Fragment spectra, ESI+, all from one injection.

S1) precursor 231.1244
Big peaks, above 25% of base peak	83.061 [C4H7N2+],148.087 [C8H10N3+ loss of C4H5NO],150.066 [C7H8N3O+ loss of C5H7N],231.124 [precursor]
Mid-size peaks, 5-25%	107.060 [C6H7N2+],118.949,121.973,130.025,149.071 [C8H9N2O+ loss of C4H6N2],165.963
Small peaks, below 5%	123.972,167.963,190.097 [C10H12N3O+ loss of C2H3N]
What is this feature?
Composition C12H15N4O+; not identified further. This ion alone may not settle the call. tR 389 s.

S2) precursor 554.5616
Big peaks, above 25% of base peak	73.029 [C3H5O2+],89.060,253.264 [C16H33N2+],254.248 [C16H32NO+],281.296 [C18H37N2+],282.278 [C18H36NO+],509.503 [C32H65N2O2+ loss of C2H7N]
Mid-size peaks, 5-25%	57.071 [C4H9+],71.086 [C5H11+],85.101 [C6H13+],133.086,255.253,271.275 [C16H35N2O+],281.323 [C20H41+],283.282,299.058,299.306 [C18H39N2O+],510.507
Which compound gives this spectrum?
Composition C34H72N3O2+; not identified further. This ion alone may not settle the call. tR 388 s.

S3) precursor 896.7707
Big peaks, above 25% of base peak	67.055 [C5H7+],69.070 [C5H9+],79.054 [C6H7+],81.070 [C6H9+],83.086 [C6H11+],93.070 [C7H9+],95.086 [C7H11+],107.086 [C8H11+],109.101 [C8H13+],121.101 [C9H13+],135.117 [C10H15+]
Mid-size peaks, 5-25%	55.055 [C4H7+],97.101 [C7H13+],123.117 [C9H15+],133.101 [C10H13+],597.488 [C39H65O4+],599.504 [C39H67O4+],601.520 [C39H69O4+]
What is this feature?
Lipid: TG 54:6 (C57H98O6, [M+NH4]+). tR 374 s.

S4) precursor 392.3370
Big peaks, above 25% of base peak	73.029 [C3H5O2+],89.060,151.097 [C6H15O4+]
Mid-size peaks, 5-25%	57.070 [C4H9+],71.086 [C5H11+],85.101 [C6H13+],133.086,149.024,179.092 [C7H15O5+],347.316 [C20H43O4+ loss of CH3NO]
Small peaks, below 5%	161.081 [C7H13O4+]
What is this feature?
Likely formula C21H42O5 ([M+NH4]+, ion C21H46NO5+). tR 349 s.
Ranked candidates for C21H42O5 [M+NH4]+: CCCCCCCCCCCCCCOCCOCCOCCOC=O (in silico) (0.17); other (0.83)

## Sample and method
Mass spectrometer: Q Exactive
Run type: standard
Material: sulfa drug standard mix (sulfamethazine, sulfamethizole, sulfachloropyridazine, amitriptyline, coumarin 314)
Title: ONR RatStudy
